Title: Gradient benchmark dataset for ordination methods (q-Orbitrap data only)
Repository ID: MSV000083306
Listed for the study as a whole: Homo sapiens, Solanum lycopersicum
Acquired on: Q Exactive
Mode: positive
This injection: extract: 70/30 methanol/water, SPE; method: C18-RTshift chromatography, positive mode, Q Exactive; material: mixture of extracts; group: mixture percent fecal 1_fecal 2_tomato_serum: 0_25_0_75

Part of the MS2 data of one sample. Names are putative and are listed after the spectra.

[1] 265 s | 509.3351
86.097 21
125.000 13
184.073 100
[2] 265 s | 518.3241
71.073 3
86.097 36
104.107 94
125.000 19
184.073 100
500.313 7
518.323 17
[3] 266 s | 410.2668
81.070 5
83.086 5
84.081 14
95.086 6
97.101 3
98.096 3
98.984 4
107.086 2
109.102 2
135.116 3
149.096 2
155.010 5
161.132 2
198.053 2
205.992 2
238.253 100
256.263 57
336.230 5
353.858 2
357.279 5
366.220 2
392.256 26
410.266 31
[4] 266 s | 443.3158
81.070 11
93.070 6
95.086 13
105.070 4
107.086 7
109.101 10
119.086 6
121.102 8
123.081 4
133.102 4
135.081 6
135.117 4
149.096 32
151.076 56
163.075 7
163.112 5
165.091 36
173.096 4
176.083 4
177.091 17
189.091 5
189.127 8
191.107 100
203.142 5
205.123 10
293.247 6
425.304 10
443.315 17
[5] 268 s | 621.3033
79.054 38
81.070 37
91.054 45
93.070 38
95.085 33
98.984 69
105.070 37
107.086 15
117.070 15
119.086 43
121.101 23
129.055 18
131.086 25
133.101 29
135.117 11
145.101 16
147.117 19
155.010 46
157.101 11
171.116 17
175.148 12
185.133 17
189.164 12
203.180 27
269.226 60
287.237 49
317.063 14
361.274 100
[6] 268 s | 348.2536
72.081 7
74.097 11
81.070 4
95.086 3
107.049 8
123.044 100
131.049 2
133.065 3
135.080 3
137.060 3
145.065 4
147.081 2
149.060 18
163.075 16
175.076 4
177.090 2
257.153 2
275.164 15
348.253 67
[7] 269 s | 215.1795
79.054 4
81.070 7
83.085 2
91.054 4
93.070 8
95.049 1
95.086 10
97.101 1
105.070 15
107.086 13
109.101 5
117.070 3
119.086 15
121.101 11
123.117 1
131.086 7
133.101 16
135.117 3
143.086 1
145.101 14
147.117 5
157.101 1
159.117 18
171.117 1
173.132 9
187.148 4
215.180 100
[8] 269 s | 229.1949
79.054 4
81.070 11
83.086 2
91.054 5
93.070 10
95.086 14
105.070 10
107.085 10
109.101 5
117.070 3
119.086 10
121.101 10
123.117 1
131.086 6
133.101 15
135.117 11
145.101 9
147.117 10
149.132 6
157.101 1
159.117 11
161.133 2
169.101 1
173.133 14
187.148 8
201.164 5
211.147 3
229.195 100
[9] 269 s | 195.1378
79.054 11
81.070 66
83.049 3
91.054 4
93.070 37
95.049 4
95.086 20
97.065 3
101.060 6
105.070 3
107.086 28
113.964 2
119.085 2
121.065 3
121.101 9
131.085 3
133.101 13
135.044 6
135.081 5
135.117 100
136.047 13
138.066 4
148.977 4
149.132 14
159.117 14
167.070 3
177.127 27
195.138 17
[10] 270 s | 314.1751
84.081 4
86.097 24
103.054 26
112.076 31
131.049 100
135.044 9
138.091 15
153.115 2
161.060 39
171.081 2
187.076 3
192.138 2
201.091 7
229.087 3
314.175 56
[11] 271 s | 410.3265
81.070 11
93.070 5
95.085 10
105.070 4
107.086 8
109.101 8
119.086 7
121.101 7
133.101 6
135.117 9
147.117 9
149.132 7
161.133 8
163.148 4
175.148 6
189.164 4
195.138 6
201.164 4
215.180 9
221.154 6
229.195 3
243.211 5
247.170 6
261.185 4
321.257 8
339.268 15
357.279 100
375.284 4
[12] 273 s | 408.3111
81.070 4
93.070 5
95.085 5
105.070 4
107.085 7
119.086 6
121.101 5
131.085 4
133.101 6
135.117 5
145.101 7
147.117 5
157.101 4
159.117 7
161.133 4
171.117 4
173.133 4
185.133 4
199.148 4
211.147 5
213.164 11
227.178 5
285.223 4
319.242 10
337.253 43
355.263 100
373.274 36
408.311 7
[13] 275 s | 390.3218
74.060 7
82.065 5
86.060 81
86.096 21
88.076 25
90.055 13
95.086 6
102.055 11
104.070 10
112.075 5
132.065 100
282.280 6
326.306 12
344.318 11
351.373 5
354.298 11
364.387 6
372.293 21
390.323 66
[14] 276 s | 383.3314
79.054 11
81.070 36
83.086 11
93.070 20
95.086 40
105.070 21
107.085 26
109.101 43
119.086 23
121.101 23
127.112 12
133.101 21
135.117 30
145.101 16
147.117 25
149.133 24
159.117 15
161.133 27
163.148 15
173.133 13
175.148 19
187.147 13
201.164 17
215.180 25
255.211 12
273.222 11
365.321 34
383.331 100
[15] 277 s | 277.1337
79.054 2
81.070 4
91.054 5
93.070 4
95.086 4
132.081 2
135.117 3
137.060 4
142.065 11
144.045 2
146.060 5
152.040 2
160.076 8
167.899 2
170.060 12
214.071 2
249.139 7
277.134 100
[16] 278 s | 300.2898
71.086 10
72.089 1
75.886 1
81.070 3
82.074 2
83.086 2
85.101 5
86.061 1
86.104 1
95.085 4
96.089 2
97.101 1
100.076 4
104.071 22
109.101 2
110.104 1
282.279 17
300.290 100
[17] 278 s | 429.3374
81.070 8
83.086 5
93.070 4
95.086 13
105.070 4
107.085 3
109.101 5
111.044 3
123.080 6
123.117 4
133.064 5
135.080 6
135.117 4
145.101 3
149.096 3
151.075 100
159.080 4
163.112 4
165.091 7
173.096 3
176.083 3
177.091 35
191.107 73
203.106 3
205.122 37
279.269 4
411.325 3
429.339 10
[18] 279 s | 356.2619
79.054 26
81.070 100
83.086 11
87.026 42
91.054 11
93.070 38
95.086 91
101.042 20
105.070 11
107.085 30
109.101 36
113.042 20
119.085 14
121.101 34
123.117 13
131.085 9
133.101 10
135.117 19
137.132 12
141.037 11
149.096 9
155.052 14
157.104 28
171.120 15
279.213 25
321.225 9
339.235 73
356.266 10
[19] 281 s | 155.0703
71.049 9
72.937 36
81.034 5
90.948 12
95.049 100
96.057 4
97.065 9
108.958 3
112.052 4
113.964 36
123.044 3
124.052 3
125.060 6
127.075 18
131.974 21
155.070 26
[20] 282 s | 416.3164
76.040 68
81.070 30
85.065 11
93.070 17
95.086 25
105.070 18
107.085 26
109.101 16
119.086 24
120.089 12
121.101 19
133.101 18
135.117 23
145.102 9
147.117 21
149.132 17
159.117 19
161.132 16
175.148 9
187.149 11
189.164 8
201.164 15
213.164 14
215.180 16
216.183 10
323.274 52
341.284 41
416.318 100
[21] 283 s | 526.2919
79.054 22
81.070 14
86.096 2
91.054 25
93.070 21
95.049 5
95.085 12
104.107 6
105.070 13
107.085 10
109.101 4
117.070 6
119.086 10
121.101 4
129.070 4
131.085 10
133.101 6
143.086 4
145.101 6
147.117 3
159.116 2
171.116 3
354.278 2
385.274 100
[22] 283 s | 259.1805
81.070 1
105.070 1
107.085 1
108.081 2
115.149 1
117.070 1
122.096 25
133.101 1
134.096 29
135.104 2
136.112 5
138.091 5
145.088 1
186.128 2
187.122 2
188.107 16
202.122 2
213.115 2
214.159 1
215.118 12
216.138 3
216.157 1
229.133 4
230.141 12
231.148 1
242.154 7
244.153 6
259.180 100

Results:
1 (509.3351): The ion is C24H50N2O7P+.
Peaks:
86.097 = C5H12N+
125.000 = C2H6O4P+
184.073 = C5H15NO4P+
Ranked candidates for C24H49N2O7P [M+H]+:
CCCCCCCCCCCCCCCC(=O)NC(COP(=O)([O-])OCC[N+](C)(C)C)C(=O)O (0.14)
something else (0.86)
2 (518.3241): [M+H]+ of LPC 18:3, C26H48NO7P (rule-based lipid annotation).
Peaks:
86.097 = C5H12N+
104.107 = C5H14NO+
125.000 = C2H6O4P+
184.073 = C5H15NO4P+
500.313 = C26H47NO6P+ loss of H2O
518.323 = C26H49NO7P+ (precursor)
3 (410.2668): [M+H]+ of LPE O-14:1, C19H40NO6P.
Peaks:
81.070 = C6H9+
83.086 = C6H11+
84.081 = C5H10N+
95.086 = C7H11+
98.984 = H4O4P+
155.010 = C3H8O5P+
238.253 = C16H32N+ loss of C3H9O6P
256.263 = C16H34NO+ loss of C3H7O5P
336.230 = C16H35NO4P+ loss of C3H6O2
392.256 = C19H39NO5P+ loss of H2O
410.266 = C19H41NO6P+ (precursor)
4 (443.3158): The ion is C28H43O4+.
Peaks:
81.070 = C6H9+
93.070 = C7H9+
95.086 = C7H11+
107.086 = C8H11+
109.101 = C8H13+
119.086 = C9H11+
121.102 = C9H13+
123.081 = C8H11O+
135.081 = C9H11O+
135.117 = C10H15+
149.096 = C10H13O+
151.076 = C9H11O2+
163.075 = C10H11O2+
163.112 = C11H15O+
165.091 = C10H13O2+
173.096 = C12H13O+
177.091 = C11H13O2+
189.091 = C12H13O2+
189.127 = C13H17O+
191.107 = C12H15O2+
203.142 = C14H19O+
205.123 = C13H17O2+
293.247 = C19H33O2+ loss of C9H10O2
425.304 = C28H41O3+ loss of H2O
443.315 = C28H43O4+ (precursor)
5 (621.3033): [M+H]+ of LPI 20:4, C29H49O12P.
Peaks:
79.054 = C6H7+
81.070 = C6H9+
91.054 = C7H7+
93.070 = C7H9+
95.085 = C7H11+
98.984 = H4O4P+
105.070 = C8H9+
107.086 = C8H11+
117.070 = C9H9+
119.086 = C9H11+
121.101 = C9H13+
129.055 = C6H9O3+
131.086 = C10H11+
133.101 = C10H13+
135.117 = C10H15+
145.101 = C11H13+
147.117 = C11H15+
155.010 = C3H8O5P+
157.101 = C12H13+
171.116 = C13H15+
175.148 = C13H19+
185.133 = C14H17+
189.164 = C14H21+
203.180 = C15H23+
269.226 = C20H29+
287.237 = C20H31O+
317.063 = C9H18O10P+
361.274 = C23H37O3+
6 (348.2536): The ion is C21H34NO3+.
Peaks:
72.081 = C4H10N+
74.097 = C4H12N+
81.070 = C6H9+
107.049 = C7H7O+
123.044 = C7H7O2+
149.060 = C9H9O2+ loss of C12H25NO
163.075 = C10H11O2+ loss of C11H23NO
275.164 = C17H23O3+ loss of C4H11N
348.253 = C21H34NO3+ (precursor)
7 (215.1795): The ion is C16H23+.
Peaks:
79.054 = C6H7+ loss of C10H16
81.070 = C6H9+ loss of C10H14
83.085 = C6H11+ loss of C10H12
91.054 = C7H7+ loss of C9H16
93.070 = C7H9+ loss of C9H14
95.086 = C7H11+ loss of C9H12
105.070 = C8H9+ loss of C8H14
107.086 = C8H11+ loss of C8H12
109.101 = C8H13+ loss of C8H10
117.070 = C9H9+ loss of C7H14
119.086 = C9H11+ loss of C7H12
121.101 = C9H13+ loss of C7H10
123.117 = C9H15+ loss of C7H8
131.086 = C10H11+ loss of C6H12
133.101 = C10H13+ loss of C6H10
135.117 = C10H15+ loss of C6H8
145.101 = C11H13+ loss of C5H10
147.117 = C11H15+ loss of C5H8
159.117 = C12H15+ loss of C4H8
173.132 = C13H17+ loss of C3H6
187.148 = C14H19+ loss of C2H4
215.180 = C16H23+ (precursor)
8 (229.1949): The ion is C17H25+.
Peaks:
79.054 = C6H7+ loss of C11H18
81.070 = C6H9+ loss of C11H16
83.086 = C6H11+ loss of C11H14
91.054 = C7H7+ loss of C10H18
93.070 = C7H9+ loss of C10H16
95.086 = C7H11+ loss of C10H14
105.070 = C8H9+ loss of C9H16
107.085 = C8H11+ loss of C9H14
109.101 = C8H13+ loss of C9H12
117.070 = C9H9+ loss of C8H16
119.086 = C9H11+ loss of C8H14
121.101 = C9H13+ loss of C8H12
123.117 = C9H15+ loss of C8H10
131.086 = C10H11+ loss of C7H14
133.101 = C10H13+ loss of C7H12
135.117 = C10H15+ loss of C7H10
145.101 = C11H13+ loss of C6H12
147.117 = C11H15+ loss of C6H10
149.132 = C11H17+ loss of C6H8
157.101 = C12H13+ loss of C5H12
159.117 = C12H15+ loss of C5H10
161.133 = C12H17+ loss of C5H8
173.133 = C13H17+ loss of C4H8
187.148 = C14H19+ loss of C3H6
201.164 = C15H21+ loss of C2H4
229.195 = C17H25+ (precursor)
9 (195.1378): The ion is C12H19O2+.
Peaks:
79.054 = C6H7+ loss of C6H12O2
81.070 = C6H9+ loss of C6H10O2
93.070 = C7H9+ loss of C5H10O2
95.049 = C6H7O+ loss of C6H12O
95.086 = C7H11+ loss of C5H8O2
101.060 = C5H9O2+ loss of C7H10
107.086 = C8H11+ loss of C4H8O2
121.101 = C9H13+ loss of C3H6O2
133.101 = C10H13+ loss of C2H6O2
135.081 = C9H11O+ loss of C3H8O
135.117 = C10H15+ loss of C2H4O2
149.132 = C11H17+ loss of CH2O2
159.117 = C12H15+ loss of 2 H2O
177.127 = C12H17O+ loss of H2O
195.138 = C12H19O2+ (precursor)
10 (314.1751): The ion is C19H24NO3+.
Peaks:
86.097 = C5H12N+
103.054 = C8H7+
112.076 = C6H10NO+
131.049 = C9H7O+ loss of C10H17NO2
135.044 = C8H7O2+ loss of C11H17NO
138.091 = C8H12NO+ loss of C11H12O2
161.060 = C10H9O2+ loss of C9H15NO
201.091 = C13H13O2+ loss of C6H11NO
314.175 = C19H24NO3+ (precursor)
11 (410.3265): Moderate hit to ChenoDeoxyCholic acid, CC(CCC(=O)O)C1CCC2C3C(O)CC4CC(O)CCC4(C)C3CCC12C; C24H40O4 as [M+NH4]+. The formula is firmer than the structure. The isomer Deoxycholic acid (CC(CCC(=O)O)C1CCC2C3CCC4CC(O)CCC4(C)C3CC(O)C12C) fits about as well.
Peaks:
81.070 = C6H9+
93.070 = C7H9+
95.085 = C7H11+
105.070 = C8H9+
107.086 = C8H11+
109.101 = C8H13+
119.086 = C9H11+
121.101 = C9H13+
133.101 = C10H13+
135.117 = C10H15+
147.117 = C11H15+
149.132 = C11H17+
161.133 = C12H17+
163.148 = C12H19+
175.148 = C13H19+
189.164 = C14H21+
195.138 = C12H19O2+
201.164 = C15H21+
215.180 = C16H23+ loss of C8H21NO4
221.154 = C14H21O2+ loss of C10H23NO2
321.257 = C24H33+ loss of H11NO4
339.268 = C24H35O+ loss of H9NO3
357.279 = C24H37O2+ loss of 2 H2O + NH3
12 (408.3111): The ion is C24H42NO4+.
Peaks:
81.070 = C6H9+
93.070 = C7H9+
95.085 = C7H11+
105.070 = C8H9+
107.085 = C8H11+
119.086 = C9H11+
121.101 = C9H13+
131.085 = C10H11+
133.101 = C10H13+
135.117 = C10H15+
145.101 = C11H13+
147.117 = C11H15+
157.101 = C12H13+
159.117 = C12H15+
185.133 = C14H17+
199.148 = C15H19+
211.147 = C16H19+ loss of C8H23NO4
213.164 = C16H21+ loss of C8H21NO4
319.242 = C24H31+ loss of H11NO4
337.253 = C24H33O+ loss of H9NO3
355.263 = C24H35O2+ loss of 2 H2O + NH3
373.274 = C24H37O3+ loss of H2O + NH3
408.311 = C24H42NO4+ (precursor)
13 (390.3218): C21H44NO5+; most likely C21H43NO5 as [M+H]+. No structure assigned.
Peaks:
74.060 = C3H8NO+
82.065 = C5H8N+
86.060 = C4H8NO+
86.096 = C5H12N+
88.076 = C4H10NO+
90.055 = C3H8NO2+
95.086 = C7H11+
102.055 = C4H8NO2+
104.070 = C4H10NO2+
112.075 = C6H10NO+
132.065 = C5H10NO3+
282.280 = C18H36NO+ loss of C3H8O4
326.306 = C20H40NO2+ loss of CH2O2 + H2O
390.323 = C21H44NO5+ (precursor)
Ranked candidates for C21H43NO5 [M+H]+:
CCCCCCCCCCCCCCC(O)C(O)C(CO)NC(C)C(=O)O (in silico) (0.18)
something else (0.82)
14 (383.3314): The ion is C27H43O+.
Peaks:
79.054 = C6H7+
81.070 = C6H9+
83.086 = C6H11+
93.070 = C7H9+
95.086 = C7H11+
105.070 = C8H9+
107.085 = C8H11+
109.101 = C8H13+
119.086 = C9H11+
121.101 = C9H13+
127.112 = C8H15O+
133.101 = C10H13+
135.117 = C10H15+
145.101 = C11H13+
147.117 = C11H15+
149.133 = C11H17+
159.117 = C12H15+
161.133 = C12H17+
163.148 = C12H19+
173.133 = C13H17+
175.148 = C13H19+
187.147 = C14H19+ loss of C13H24O
201.164 = C15H21+ loss of C12H22O
215.180 = C16H23+ loss of C11H20O
255.211 = C19H27+ loss of C8H16O
273.222 = C19H29O+ loss of C8H14
365.321 = C27H41+ loss of H2O
383.331 = C27H43O+ (precursor)
15 (277.1337): The ion is C18H17N2O+.
Peaks:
79.054 = C6H7+ loss of C12H10N2O
81.070 = C6H9+ loss of C12H8N2O
91.054 = C7H7+ loss of C11H10N2O
93.070 = C7H9+ loss of C11H8N2O
95.086 = C7H11+ loss of C11H6N2O
132.081 = C9H10N+ loss of C9H7NO
142.065 = C10H8N+ loss of C8H9NO
144.045 = C9H6NO+ loss of C9H11N
146.060 = C9H8NO+ loss of C9H9N
160.076 = C10H10NO+ loss of C8H7N
170.060 = C11H8NO+ loss of C7H9N
249.139 = C17H17N2+ loss of CO
277.134 = C18H17N2O+ (precursor)
16 (300.2898): C18H38NO2+; most likely C18H37NO2 as [M+H]+. No structure assigned.
Peaks:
71.086 = C5H11+
81.070 = C6H9+
83.086 = C6H11+
85.101 = C6H13+
95.085 = C7H11+
97.101 = C7H13+
100.076 = C5H10NO+
104.071 = C4H10NO2+ loss of C14H28
109.101 = C8H13+ loss of C10H25NO2
282.279 = C18H36NO+ loss of H2O
300.290 = C18H38NO2+ (precursor)
17 (429.3374): The ion is C28H45O3+.
Peaks:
81.070 = C6H9+
83.086 = C6H11+
95.086 = C7H11+
105.070 = C8H9+
109.101 = C8H13+
123.080 = C8H11O+
133.064 = C9H9O+
135.080 = C9H11O+
151.075 = C9H11O2+
163.112 = C11H15O+
165.091 = C10H13O2+
177.091 = C11H13O2+
191.107 = C12H15O2+
205.122 = C13H17O2+
279.269 = C19H35O+ loss of C9H10O2
429.339 = C28H45O3+ (precursor)
18 (356.2619): The ion is best explained as C20H38NO2S+.
Peaks:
79.054 = C6H7+
81.070 = C6H9+
83.086 = C6H11+
87.026 = C4H7S+
91.054 = C7H7+
93.070 = C7H9+
95.086 = C7H11+
101.042 = C5H9S+
105.070 = C8H9+
107.085 = C8H11+
109.101 = C8H13+
113.042 = C6H9S+
119.085 = C9H11+
121.101 = C9H13+
123.117 = C9H15+
131.085 = C10H11+
133.101 = C10H13+
135.117 = C10H15+
137.132 = C10H17+
141.037 = C7H9OS+
149.096 = C10H13O+
155.052 = C8H11OS+
157.104 = C9H17S+ loss of C11H21NO2
171.120 = C10H19S+ loss of C10H19NO2
279.213 = C18H31S+ loss of C2H7NO2
321.225 = C20H33OS+ loss of H2O + NH3
339.235 = C20H35O2S+ loss of NH3
356.266 = C20H38NO2S+ (precursor)
19 (155.0703): The ion is C8H11O3+.
Peaks:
71.049 = C4H7O+ loss of C4H4O2
81.034 = C5H5O+ loss of C3H6O2
95.049 = C6H7O+ loss of C2H4O2
97.065 = C6H9O+ loss of C2H2O2
125.060 = C7H9O2+ loss of CH2O
127.075 = C7H11O2+ loss of CO
155.070 = C8H11O3+ (precursor)
20 (416.3164): Putatively Glycolithocholic acid (C26H43NO4, [M+H-H2O]+): CC(CCC(=O)NCC(=O)O)C1CCC2C3CCC4CC(O)CCC4(C)C3CCC12C.
Peaks:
76.040 = C2H6NO2+
81.070 = C6H9+
85.065 = C5H9O+
93.070 = C7H9+
95.086 = C7H11+
105.070 = C8H9+
107.085 = C8H11+
109.101 = C8H13+
119.086 = C9H11+
121.101 = C9H13+
133.101 = C10H13+
135.117 = C10H15+
145.102 = C11H13+
147.117 = C11H15+
149.132 = C11H17+
159.117 = C12H15+
161.132 = C12H17+
187.149 = C14H19+
213.164 = C16H21+
215.180 = C16H23+
323.274 = C24H35+ loss of C2H7NO3
341.284 = C24H37O+ loss of C2H5NO2
416.318 = C26H42NO3+ (precursor)
21 (526.2919): Fragments are those of a lysophosphatidylethanolamine. Mass fits LPE 22:6, C27H44NO7P, as [M+H]+. Double-bond position and branching are not determined.
Peaks:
79.054 = C6H7+
81.070 = C6H9+
91.054 = C7H7+
93.070 = C7H9+
95.049 = C6H7O+
95.085 = C7H11+
105.070 = C8H9+
107.085 = C8H11+
109.101 = C8H13+
117.070 = C9H9+
119.086 = C9H11+
121.101 = C9H13+
129.070 = C10H9+
131.085 = C10H11+
133.101 = C10H13+
143.086 = C11H11+
145.101 = C11H13+
385.274 = C25H37O3+ loss of C2H8NO4P
22 (259.1805): The ion is C16H23N2O+.
Peaks:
105.070 = C8H9+ loss of C8H14N2O
108.081 = C7H10N+ loss of C9H13NO
122.096 = C8H12N+ loss of C8H11NO
134.096 = C9H12N+ loss of C7H11NO
136.112 = C9H14N+ loss of C7H9NO
138.091 = C8H12NO+ loss of C8H11N
186.128 = C13H16N+ loss of C3H7NO
187.122 = C12H15N2+ loss of C4H8O
188.107 = C12H14NO+ loss of C4H9N
202.122 = C13H16NO+ loss of C3H7N
214.159 = C15H20N+ loss of CH3NO
215.118 = C13H15N2O+ loss of C3H8
216.138 = C14H18NO+ loss of C2H5N
229.133 = C14H17N2O+ loss of C2H6
230.141 = C14H18N2O+•
242.154 = C16H20NO+ loss of NH3
259.180 = C16H23N2O+ (precursor)
